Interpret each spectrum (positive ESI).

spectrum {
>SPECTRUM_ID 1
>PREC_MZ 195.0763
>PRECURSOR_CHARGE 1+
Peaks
• 122.084:125 [C7H10N2+•]
• 131.060:60 [C8H7N2+ (CH2O2 + H2O lost)]
• 133.076:894 [C8H9N2+ (CH2O3 lost)]
• 137.096:78
• 149.071:96 [C8H9N2O+ (CH2O2 lost)]
• 150.079:65
• 151.086:81 [C8H11N2O+ (CO2 lost)]
• 154.123:546
• 177.066:399 [C9H9N2O2+ (H2O lost)]
• 195.076:999 [C9H11N2O3+ (precursor)]
}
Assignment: The ion is C9H11N2O3+. RT = 8.3 min

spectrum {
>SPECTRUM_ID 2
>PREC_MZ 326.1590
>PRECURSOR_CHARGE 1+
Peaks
• 60.081:123 [C3H10N+]
• 85.028:793 [C4H5O2+]
• 137.060:245 [C8H9O2+ (C8H15NO4 lost)]
• 144.102:27
• 150.055:39 [C8H8NO2+ (C8H16O4 lost)]
• 151.039:22
• 183.065:37 [C9H11O4+ (C7H13NO2 lost)]
• 250.107:34 [C13H16NO4+ (C3H8O2 lost)]
• 267.086:176 [C13H15O6+ (C3H9N lost)]
• 326.159:999 [C16H24NO6+ (precursor)]
}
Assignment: Likely formula C16H23NO6 ([M+H]+, ion C16H24NO6+). RT = 8.3 min.
Ranked candidates for C16H23NO6 [M+H]+: COc1cc(CC(=O)OC(CC(=O)[O-])C[N+](C)(C)C)ccc1O (in silico): 15%; none of these: 85%

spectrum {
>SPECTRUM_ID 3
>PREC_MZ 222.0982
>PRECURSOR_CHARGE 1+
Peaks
• 163.123:25
• 164.057:10
• 165.064:889 [C6H7N5O+•]
• 166.072:162 [C6H8N5O+ (C3H4O lost)]
• 176.071:15
• 205.073:14
• 222.098:999 [C9H12N5O2+ (precursor)]
}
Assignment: The ion is C9H12N5O2+. RT = 8.3 min

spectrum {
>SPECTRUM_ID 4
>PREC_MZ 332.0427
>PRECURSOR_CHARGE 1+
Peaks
• 145.028:124 [C9H5O2+ (C3H9NO6S lost)]
• 156.102:41
• 177.055:999 [C10H9O3+ (C2H5NO5S lost)]
• 257.011:168 [C10H9O6S+ (C2H5NO2 lost)]
}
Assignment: The ion is C12H14NO8S+. Class: Carboxylic acids and derivatives. RT = 8.3 min

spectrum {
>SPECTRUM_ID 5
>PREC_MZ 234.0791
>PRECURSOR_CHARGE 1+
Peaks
• 71.049:153 [C4H7O+ (C5H9NO3S lost)]
• 81.034:111 [C5H5O+ (C4H11NO3S lost)]
• 103.021:175 [C4H7OS+ (C5H9NO3 lost)]
• 118.032:161 [C4H8NOS+ (C5H8O3 lost)]
• 122.027:999 [C3H8NO2S+ (C6H8O2 lost)]
• 130.050:236 [C5H8NO3+ (C4H8OS lost)]
• 146.027:117 [C5H8NO2S+ (C4H8O2 lost)]
• 164.038:657 [C5H10NO3S+ (C4H6O lost)]
• 188.074:331 [C8H14NO2S+ (CH2O2 lost)]
• 234.077:423
}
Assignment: Likely formula C9H15NO4S ([M+H]+, ion C9H16NO4S+). RT = 8.3 min

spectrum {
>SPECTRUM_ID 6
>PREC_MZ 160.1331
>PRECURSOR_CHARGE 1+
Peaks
• 55.055:83 [C4H7+ (C4H11NO2 lost)]
• 83.085:209 [C6H11+ (C2H7NO2 lost)]
• 97.101:298 [C7H13+ (CH5NO2 lost)]
• 107.086:37 [C8H11+ (2 H2O + NH3 lost)]
• 119.049:159
• 124.112:169 [C8H14N+ (2 H2O lost)]
• 125.096:218 [C8H13O+ (H2O + NH3 lost)]
• 142.123:999 [C8H16NO+ (H2O lost)]
• 143.107:181 [C8H15O2+ (NH3 lost)]
• 160.133:295 [C8H18NO2+ (precursor)]
}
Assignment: Level 2: Pregabalin | C8H17NO2 | [M+H]+ | CC(C)CC(CN)CC(=O)O. RT = 8.3 min

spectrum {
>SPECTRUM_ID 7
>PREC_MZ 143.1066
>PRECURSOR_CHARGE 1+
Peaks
• 55.018:107 [C3H3O+ (C5H12O lost)]
• 55.055:552 [C4H7+ (C4H8O2 lost)]
• 56.058:129
• 69.070:72 [C5H9+ (C3H6O2 lost)]
• 83.085:999 [C6H11+ (C2H4O2 lost)]
• 97.101:398 [C7H13+ (CH2O2 lost)]
• 98.104:249
• 108.089:72
• 125.116:343
• 126.099:154
}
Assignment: The ion is C8H15O2+. RT = 8.3 min

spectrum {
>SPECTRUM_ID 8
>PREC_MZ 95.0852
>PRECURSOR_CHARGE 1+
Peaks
• 53.039:30 [C4H5+ (C3H6 lost)]
• 55.055:197 [C4H7+ (C3H4 lost)]
• 65.039:43 [C5H5+ (C2H6 lost)]
• 67.054:688 [C5H7+ (C2H4 lost)]
• 80.062:11
• 91.054:18
• 93.070:103
• 95.085:999 [C7H11+ (precursor)]
}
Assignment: The ion is C7H11+. RT = 8.3 min

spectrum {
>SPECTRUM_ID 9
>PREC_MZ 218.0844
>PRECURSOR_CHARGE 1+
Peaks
• 55.055:221 [C4H7+ (C5H9NO3S lost)]
• 84.044:217 [C4H6NO+ (C5H10O2S lost)]
• 87.026:157 [C4H7S+ (C5H9NO3 lost)]
• 113.042:333 [C6H9S+ (C3H7NO3 lost)]
• 122.027:690 [C3H8NO2S+ (C6H8O lost)]
• 130.050:999 [C5H8NO3+ (C4H8S lost)]
• 130.068:206 [C6H12NS+ (C3H4O3 lost)]
• 159.047:788 [C7H11O2S+ (C2H5NO lost)]
• 164.037:202 [C5H10NO3S+ (C4H6 lost)]
• 176.074:511 [C7H14NO2S+ (C2H2O lost)]
}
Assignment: The ion is C9H16NO3S+. Class: Carboxylic acids and derivatives. RT = 8.2 min

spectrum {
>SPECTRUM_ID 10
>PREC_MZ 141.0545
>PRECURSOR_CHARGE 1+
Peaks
• 67.054:179 [C5H7+ (C2H2O3 lost)]
• 71.049:346 [C4H7O+ (C3H2O2 lost)]
• 95.013:141 [C5H3O2+ (C2H6O lost)]
• 95.049:657 [C6H7O+ (CH2O2 lost)]
• 99.044:461 [C5H7O2+ (C2H2O lost)]
• 109.028:230 [C6H5O2+ (CH4O lost)]
• 113.005:145
• 113.060:330 [C6H9O2+ (CO lost)]
• 123.044:333 [C7H7O2+ (H2O lost)]
• 141.054:999 [C7H9O3+ (precursor)]
}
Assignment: The ion is C7H9O3+. RT = 8.3 min

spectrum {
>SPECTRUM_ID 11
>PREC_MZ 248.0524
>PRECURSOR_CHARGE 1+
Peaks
• 67.054:61 [C5H7+ (C5H4NNaO5 lost)]
• 84.044:60 [C4H6NO+ (C6H5NaO4 lost)]
• 102.055:60 [C4H8NO2+ (C6H3NaO3 lost)]
• 122.027:50
• 130.050:480 [C5H8NO3+ (C5H3NaO2 lost)]
• 148.061:134
• 162.022:160
• 188.074:53
• 189.058:78
• 248.053:999 [C10H11NNaO5+ (precursor)]
}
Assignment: The ion is C10H11NNaO5+. Another ion of the same compound would help confirm this. RT = 8.3 min

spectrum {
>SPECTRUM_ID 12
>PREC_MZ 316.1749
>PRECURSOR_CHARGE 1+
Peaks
• 60.081:89 [C3H10N+]
• 85.028:327 [C4H5O2+]
• 127.075:45 [C7H11O2+ (C8H15NO4 lost)]
• 137.060:219 [C8H9O2+ (C7H17NO4 lost)]
• 153.102:93
• 155.070:184 [C8H11O3+ (C7H15NO3 lost)]
• 173.081:99 [C8H13O4+ (C7H13NO2 lost)]
• 239.091:134 [C12H15O5+ (C3H11NO lost)]
• 257.102:118 [C12H17O6+ (C3H9N lost)]
• 316.175:999 [C15H26NO6+ (precursor)]
}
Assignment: Level 3: CAR 8:2;O2 | C15H25NO6 | [M+H]+. RT = 8.3 min

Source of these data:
Species: Homo sapiens
Sample metadata: method: LC-MS/MS positive, data-dependent MS2 setting IE0; material: urine; treatment: smokers
Project: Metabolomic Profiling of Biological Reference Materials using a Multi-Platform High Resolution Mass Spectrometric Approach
Keywords: Metabolomics, Biofluid
Accession: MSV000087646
